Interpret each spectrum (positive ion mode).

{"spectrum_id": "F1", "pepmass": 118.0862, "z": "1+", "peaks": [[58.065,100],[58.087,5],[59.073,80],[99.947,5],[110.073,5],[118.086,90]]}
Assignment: The ion is C5H12NO2+. Likely class: Carboxylic acids and derivatives. Retention time: 0.7 min.
Peak formulas, by exact mass: 58.065 C3H8N+; 118.086 precursor

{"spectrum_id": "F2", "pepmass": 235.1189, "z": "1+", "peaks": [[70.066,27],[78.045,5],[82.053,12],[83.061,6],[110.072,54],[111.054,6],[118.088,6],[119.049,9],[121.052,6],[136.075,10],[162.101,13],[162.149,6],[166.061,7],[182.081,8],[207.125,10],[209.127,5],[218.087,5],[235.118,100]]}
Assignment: The ion is C11H15N4O2+. Likely class: Carboxylic acids and derivatives. Retention time: 0.8 min.
Peak formulas, by exact mass: 70.066 C4H8N+; 83.061 C4H7N2+; 110.072 C5H8N3+; 111.054 C5H7N2O+; 119.049 C8H7O+; 136.075 C8H10NO+; 166.061 C7H8N3O2+; 182.081 C7H10N4O2+•; 207.125 C10H15N4O+; 235.118 precursor

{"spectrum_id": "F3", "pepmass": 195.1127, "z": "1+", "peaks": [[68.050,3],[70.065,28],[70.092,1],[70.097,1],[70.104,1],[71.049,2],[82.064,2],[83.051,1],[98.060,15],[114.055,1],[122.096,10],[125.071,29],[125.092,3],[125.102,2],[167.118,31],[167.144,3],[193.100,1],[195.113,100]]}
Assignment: The ion is C10H15N2O2+. Likely class: Carboxylic acids and derivatives. Retention time: 1.0 min.
Peak formulas, by exact mass: 68.050 C4H6N+; 70.065 C4H8N+; 71.049 C4H7O+; 98.060 C5H8NO+; 122.096 C8H12N+; 125.071 C6H9N2O+; 167.118 C9H15N2O+; 195.113 precursor
Ranked candidates for C10H14N2O2 [M+H]+: O=C1C2CCCN2C(=O)C2CCCN12 (0.46); C=CCC1NC(=O)C2CCCN2C1=O (0.09); 3,6-bis(prop-2-enyl)piperazine-2,5-dione, C=CCC1NC(=O)C(CC=C)NC1=O (0.03); none of these (0.42)

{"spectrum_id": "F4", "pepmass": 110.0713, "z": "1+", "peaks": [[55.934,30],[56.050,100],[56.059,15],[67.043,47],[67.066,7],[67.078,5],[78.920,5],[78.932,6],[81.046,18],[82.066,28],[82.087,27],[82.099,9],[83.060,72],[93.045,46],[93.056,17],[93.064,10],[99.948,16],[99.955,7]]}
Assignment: Ion C5H8N3+, likely [M+H]+ of C5H7N3; structure open. Retention time: 1.2 min.
Peak formulas, by exact mass: 56.050 C3H6N+; 83.060 C4H7N2+; 93.045 C5H5N2+

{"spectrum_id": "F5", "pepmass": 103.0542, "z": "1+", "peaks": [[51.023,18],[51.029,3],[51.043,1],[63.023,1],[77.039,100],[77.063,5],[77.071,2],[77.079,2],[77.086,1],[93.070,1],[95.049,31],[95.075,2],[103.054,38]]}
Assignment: The ion is C8H7+. Retention time: 1.4 min.
Peak formulas, by exact mass: 51.023 C4H3+; 77.039 C6H5+; 103.054 precursor

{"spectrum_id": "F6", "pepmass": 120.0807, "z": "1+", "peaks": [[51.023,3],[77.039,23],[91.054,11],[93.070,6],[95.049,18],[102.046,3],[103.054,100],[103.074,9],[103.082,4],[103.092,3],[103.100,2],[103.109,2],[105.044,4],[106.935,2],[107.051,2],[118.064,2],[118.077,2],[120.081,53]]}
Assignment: The ion is C8H10N+. Retention time: 1.4 min.
Peak formulas, by exact mass: 77.039 C6H5+; 91.054 C7H7+; 93.070 C7H9+; 103.054 C8H7+

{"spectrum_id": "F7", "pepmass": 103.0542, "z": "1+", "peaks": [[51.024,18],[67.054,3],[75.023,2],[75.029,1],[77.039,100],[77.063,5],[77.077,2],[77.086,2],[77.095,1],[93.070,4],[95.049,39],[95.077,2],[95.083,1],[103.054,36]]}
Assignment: The ion is C8H7+. Retention time: 1.5 min.
Peak formulas, by exact mass: 51.024 C4H3+; 77.039 C6H5+; 103.054 precursor

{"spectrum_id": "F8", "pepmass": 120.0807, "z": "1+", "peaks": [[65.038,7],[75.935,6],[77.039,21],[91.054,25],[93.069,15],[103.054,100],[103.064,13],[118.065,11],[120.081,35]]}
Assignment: The ion is C8H10N+. Retention time: 1.5 min.
Peak formulas, by exact mass: 65.038 C5H5+; 77.039 C6H5+; 91.054 C7H7+; 103.054 C8H7+; 120.081 precursor

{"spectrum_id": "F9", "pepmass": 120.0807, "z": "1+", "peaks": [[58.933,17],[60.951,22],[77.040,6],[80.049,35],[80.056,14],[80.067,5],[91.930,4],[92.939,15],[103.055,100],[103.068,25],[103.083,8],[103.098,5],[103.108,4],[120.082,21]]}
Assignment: The ion is C8H10N+. Retention time: 1.9 min.
Peak formulas, by exact mass: 80.049 C5H6N+; 103.055 C8H7+; 120.082 precursor

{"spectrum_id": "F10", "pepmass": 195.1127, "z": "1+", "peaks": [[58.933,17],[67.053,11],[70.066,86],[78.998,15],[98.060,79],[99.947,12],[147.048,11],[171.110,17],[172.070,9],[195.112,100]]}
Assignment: The ion is C10H15N2O2+. Retention time: 2.2 min.
Peak formulas, by exact mass: 70.066 C4H8N+; 98.060 C5H8NO+; 195.112 precursor

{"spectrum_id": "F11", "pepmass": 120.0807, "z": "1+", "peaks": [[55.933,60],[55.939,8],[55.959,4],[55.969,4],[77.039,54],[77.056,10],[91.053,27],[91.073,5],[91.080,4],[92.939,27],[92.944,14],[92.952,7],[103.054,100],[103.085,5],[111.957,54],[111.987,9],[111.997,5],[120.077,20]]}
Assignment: The ion is C8H10N+. Retention time: 3.1 min.
Peak formulas, by exact mass: 77.039 C6H5+; 91.053 C7H7+; 103.054 C8H7+

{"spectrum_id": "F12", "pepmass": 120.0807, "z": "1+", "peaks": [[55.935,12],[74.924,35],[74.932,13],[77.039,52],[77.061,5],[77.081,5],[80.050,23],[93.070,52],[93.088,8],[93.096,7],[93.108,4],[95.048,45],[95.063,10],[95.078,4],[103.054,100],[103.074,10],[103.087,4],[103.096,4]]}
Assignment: The ion is C8H10N+. Retention time: 3.4 min.
Peak formulas, by exact mass: 77.039 C6H5+; 80.050 C5H6N+; 93.070 C7H9+; 103.054 C8H7+

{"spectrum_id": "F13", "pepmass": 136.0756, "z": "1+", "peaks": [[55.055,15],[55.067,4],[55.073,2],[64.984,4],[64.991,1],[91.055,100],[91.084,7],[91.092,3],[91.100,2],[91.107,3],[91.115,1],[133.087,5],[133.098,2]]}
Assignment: The ion is C8H10NO+. Retention time: 3.7 min.
Peak formulas, by exact mass: 55.055 C4H7+; 91.055 C7H7+

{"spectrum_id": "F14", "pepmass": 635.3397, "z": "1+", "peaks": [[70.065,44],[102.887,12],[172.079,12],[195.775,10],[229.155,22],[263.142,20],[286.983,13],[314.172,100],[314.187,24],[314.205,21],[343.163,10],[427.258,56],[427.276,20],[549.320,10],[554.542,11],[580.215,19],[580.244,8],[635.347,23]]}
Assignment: Not annotated. Retention time: 4.7 min.

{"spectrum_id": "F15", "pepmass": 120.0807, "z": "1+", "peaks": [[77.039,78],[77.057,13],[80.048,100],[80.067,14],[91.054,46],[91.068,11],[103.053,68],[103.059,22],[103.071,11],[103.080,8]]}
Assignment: The ion is C8H10N+. Retention time: 4.7 min.
Peak formulas, by exact mass: 77.039 C6H5+; 80.048 C5H6N+; 91.054 C7H7+

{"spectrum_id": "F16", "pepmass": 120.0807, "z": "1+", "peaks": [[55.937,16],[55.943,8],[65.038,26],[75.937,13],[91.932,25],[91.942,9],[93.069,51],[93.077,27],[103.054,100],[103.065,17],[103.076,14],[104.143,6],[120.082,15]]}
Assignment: The ion is C8H10N+. Retention time: 5.1 min.
Peak formulas, by exact mass: 65.038 C5H5+; 93.069 C7H9+; 103.054 C8H7+

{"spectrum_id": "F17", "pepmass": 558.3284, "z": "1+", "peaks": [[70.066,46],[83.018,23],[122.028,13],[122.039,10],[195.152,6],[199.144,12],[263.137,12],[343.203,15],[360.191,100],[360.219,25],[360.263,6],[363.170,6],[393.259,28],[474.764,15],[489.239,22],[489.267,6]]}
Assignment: Unassigned. Retention time: 5.6 min.

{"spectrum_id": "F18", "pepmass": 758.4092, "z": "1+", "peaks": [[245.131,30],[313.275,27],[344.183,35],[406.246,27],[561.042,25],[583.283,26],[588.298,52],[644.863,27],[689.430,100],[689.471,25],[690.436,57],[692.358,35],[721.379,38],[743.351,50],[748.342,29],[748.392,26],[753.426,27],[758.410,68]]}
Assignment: No annotation. Retention time: 5.7 min.

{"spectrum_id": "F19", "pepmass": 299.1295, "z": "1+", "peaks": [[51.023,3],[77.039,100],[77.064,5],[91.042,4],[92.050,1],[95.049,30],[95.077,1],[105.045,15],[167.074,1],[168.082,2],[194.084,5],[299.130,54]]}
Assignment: [M]+, C19H15N4, c1ccccc1-n1nc(-c2ccccc2)n[n+]1-c1ccccc1, Triphenyltetrazolium [level 2]. Class: Azoles. Retention time: 7.2 min.
Peak formulas, by exact mass: 51.023 C4H3+; 77.039 C6H5+ phenyl; 105.045 C6H5N2+; 299.130 precursor

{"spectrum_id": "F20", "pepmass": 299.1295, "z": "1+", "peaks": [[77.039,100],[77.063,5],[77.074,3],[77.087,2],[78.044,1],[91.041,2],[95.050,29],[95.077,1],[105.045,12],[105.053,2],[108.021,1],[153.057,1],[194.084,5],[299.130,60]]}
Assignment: [M]+, C19H15N4, c1ccc(-c2nn(-c3ccccc3)[n+](-c3ccccc3)n2)cc1, Triphenyltetrazolium [level 2]. Belongs to Azoles. Retention time: 7.2 min.
Peak formulas, by exact mass: 77.039 C6H5+ phenyl; 105.045 C6H5N2+; 299.130 precursor

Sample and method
Sample origin: Bacillus subtilis
MS platform: 6545 Q-TOF LC/MS
Study design: Bacillus subtilis 3610 was grown with or without the tetrazolium salt TTC, which induces antimicrobial activity against Ralstonia solanacearum. Extracts were profiled by LC-MS and molecular networking to find induced metabolites.
Preparation in this study: Culture extracts analysed by LC-MS/MS on an Agilent 6545 Q-TOF.
Strain: NCIB 3610
Study: Bacillus subtilis 3610 TTC induction preliminary results v1
